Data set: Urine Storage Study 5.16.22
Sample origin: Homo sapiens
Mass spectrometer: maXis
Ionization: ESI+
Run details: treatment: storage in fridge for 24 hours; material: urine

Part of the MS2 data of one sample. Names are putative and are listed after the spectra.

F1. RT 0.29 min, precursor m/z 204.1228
70.0647 122 C4H8N+ (loss of C5H10O4)
71.0617 82
84.0796 142 C5H10N+ (loss of C4H8O4)
85.0281 999 C4H5O2+ (loss of C5H13NO2)
98.0969 106 C6H12N+ (loss of C3H6O4)
100.0753 306 C5H10NO+ (loss of C4H8O3)
144.1012 320 C7H14NO2+ (loss of C2H4O2)
146.0600 94
158.1299 153
204.1232 82 C9H18NO4+ (precursor)
F2. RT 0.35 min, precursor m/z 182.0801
91.0541 709 C7H7+ benzyl/tropylium
95.0485 317 C6H7O+ (loss of C3H5NO2)
98.0599 175 C5H8NO+ (loss of C4H4O2)
119.0486 379 C8H7O+ (loss of CH5NO2)
123.0429 340 C7H7O2+ (loss of C2H5NO)
126.0899 175 C7H12NO+ (loss of C2O2)
136.0749 504 C8H10NO+ tyrosine immonium
148.0391 999 C8H6NO2+ (loss of CH6O)
166.0487 170 C8H8NO3+ (loss of CH4)
167.0431 196
F3. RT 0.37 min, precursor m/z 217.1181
70.0652 130 C4H8N+ (loss of C5H9NO4)
84.0444 999 C4H6NO+ (loss of C5H11NO3)
85.0277 309 C4H5O2+ (loss of C5H12N2O2)
111.0904 131 C6H11N2+ (loss of C3H6O4)
112.0758 535 C6H10NO+ (loss of C3H7NO3)
129.1015 165 C6H13N2O+ (loss of C3H4O3)
130.0490 707 C5H8NO3+ (loss of C4H9NO)
144.1012 182 C7H14NO2+ (loss of C2H3NO2)
157.0965 96 C7H13N2O2+ (loss of C2H4O2)
158.0802 676 C7H12NO3+ (loss of C2H5NO)
F4. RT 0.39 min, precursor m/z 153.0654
78.0343 80 C5H4N+ (loss of C2H5NO2)
80.0496 85 C5H6N+ (loss of C2H3NO2)
92.0489 209 C6H6N+ (loss of CH3NO2)
96.0446 60
108.0442 611 C6H6NO+ (loss of CH3NO)
110.0595 420 C6H8NO+ (loss of HNCO)
122.0237 75 C6H4NO2+ (loss of CH5N)
126.0548 333
136.0390 332 C7H6NO2+ (loss of NH3)
153.0656 999
F5. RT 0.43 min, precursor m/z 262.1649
84.0437 268 C4H6NO+ (loss of C8H18O4)
85.0283 999 C4H5O2+ (loss of C8H19NO3)
91.0536 143 C7H7+ (loss of C5H17NO5)
112.0745 59 C6H10NO+ (loss of C6H14O4)
130.0494 382 C5H8NO3+ (loss of C7H16O2)
136.0728 77
144.1020 141 C7H14NO2+ (loss of C5H10O3)
145.0503 63
157.0965 96
262.1650 228 C12H24NO5+ (precursor)
F6. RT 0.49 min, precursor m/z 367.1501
130.0636 340 C9H8N+
144.0804 463 C10H10N+
156.0805 812 C11H10N+
170.0595 665 C11H8NO+ (loss of C6H15NO6)
182.0594 424 C12H8NO+ (loss of C5H15NO6)
184.0757 762 C12H10NO+ (loss of C5H13NO6)
188.0690 358 C11H10NO2+ (loss of C6H13NO5)
202.0861 497 C12H12NO2+ (loss of C5H11NO5)
230.0810 999 C13H12NO3+ (loss of C4H11NO4)
332.1145 289
F7. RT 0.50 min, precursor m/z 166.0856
77.0385 61
91.0537 69 C7H7+ (loss of C2H5NO2)
93.0694 70 C7H9+ (loss of C2H3NO2)
95.0487 58 C6H7O+ (loss of C3H5NO)
103.0535 865 C8H7+ (loss of CH5NO2)
104.0576 83
105.0441 76
110.0343 272
120.0802 999 C8H10N+ (loss of CH2O2)
121.0829 100
F8. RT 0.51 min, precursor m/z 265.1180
84.0436 465 C4H6NO+ (loss of C9H11NO3)
91.0535 469 C7H7+ benzyl/tropylium
129.0648 51 C5H9N2O2+ (loss of C8H8O2)
130.0491 999 C5H8NO3+ (loss of C8H9NO)
131.0517 63
132.0551 33
136.0742 156 C8H10NO+ (loss of C5H7NO3)
146.0597 42
147.0755 66 C5H11N2O3+ (loss of C8H6O)
180.0101 35
F9. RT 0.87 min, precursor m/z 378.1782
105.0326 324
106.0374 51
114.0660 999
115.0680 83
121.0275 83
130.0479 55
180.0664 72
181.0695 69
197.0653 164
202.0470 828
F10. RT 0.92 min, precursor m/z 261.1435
84.0450 709 C4H6NO+ (loss of C7H15NO4)
86.0958 160 C5H12N+ (loss of C6H9NO5)
91.0535 675 C7H7+ (loss of C4H14N2O5)
130.0500 999 C5H8NO3+ (loss of C6H13NO2)
132.1003 59
136.0759 198 C8H10NO+ (loss of C3H11NO4)
147.0772 62
175.0866 66 C10H11N2O+ (loss of CH10O4)
192.0286 61
198.1129 122
F11. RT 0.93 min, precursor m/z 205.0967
115.0535 208 C9H7+ (loss of C2H6N2O2)
117.0570 145 C8H7N+•
118.0645 999 C8H8N+ (loss of C3H5NO2)
132.0798 285 C9H10N+ (loss of C2H3NO2)
142.0650 240 C10H8N+ (loss of CH5NO2)
143.0720 485 C10H9N+•
144.0795 466 C10H10N+ (loss of CH3NO2)
146.0592 902 C9H8NO+ (loss of C2H5NO)
159.0909 147 C10H11N2+ tryptophan immonium
170.0595 190 C11H8NO+ (loss of H2O + NH3)
F12. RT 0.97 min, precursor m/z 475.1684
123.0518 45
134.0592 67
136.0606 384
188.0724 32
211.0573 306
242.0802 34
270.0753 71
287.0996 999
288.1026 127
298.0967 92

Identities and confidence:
F1 (204.1228): The ion is C9H18NO4+.
F2 (182.0801): C9H11NO3, seen as [M+H]+; assigned to Tyrosine, NC(Cc1ccc(O)cc1)C(=O)O. Class: Carboxylic acids and derivatives.
Chance of each structure for C9H11NO3 [M+H]+: 0.94 Tyrosine, NC(Cc1ccc(O)cc1)C(=O)O | 0.06 something else
F3 (217.1181): Likely formula C9H16N2O4 ([M+H]+, ion C9H17N2O4+). Class: Carboxylic acids and derivatives.
Chance of each structure for C9H16N2O4 [M+H]+: 0.21 N-acetyltheanine, CCNC(=O)CCC(NC(C)=O)C(=O)O | 0.79 something else
F4 (153.0654): Tentative: N1-Methyl-2-pyridone-5-carboxamide (C7H8N2O2, [M+H]+), Cn1cc(C(=N)O)ccc1=O, or a close isomer. Belongs to Organoheterocyclic compounds / Pyridines and derivatives.
F5 (262.1649): [M+H]+ of CAR 5:0;O, C12H23NO5 (rule-based lipid annotation). The places of the oxygens and of any double bond are not determined.
F6 (367.1501): Level 3: C17H22N2O7 | [M+H]+ | 1-beta-D-Glucopyranosyl-L-tryptophan or isomer | O1C(CO)C(O)C(O)C(O)C1n1cc(CC(N)C(=O)O)c2ccccc21. (Nucleosides, nucleotides, and analogues / Nucleoside and nucleotide analogues)
F7 (166.0856): Level 3: C9H11NO2 | [M+H]+ | Phenylalanine or isomer | c1cccc(CC(N)C(=O)O)c1. Compound class: Carboxylic acids and derivatives.
F8 (265.1180): Neutral formula C13H16N2O4 ([M+H]+); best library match Phenylacetylglutamine, SMILES NC(=O)CCC(NC(=O)Cc1ccccc1)C(=O)O. (Organic acids and derivatives > Carboxylic acids and derivatives)
F9 (378.1782): No confident match or formula.
F10 (261.1435): Likely formula C11H20N2O5 ([M+H]+, ion C11H21N2O5+). Class: Carboxylic acids and derivatives.
F11 (205.0967): Neutral formula C11H12N2O2 ([M+H]+); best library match Tryptophan, SMILES NC(Cc1c[nH]c2ccccc12)C(=O)O. (Organoheterocyclic compounds / Indoles and derivatives)
F12 (475.1684): No annotation.
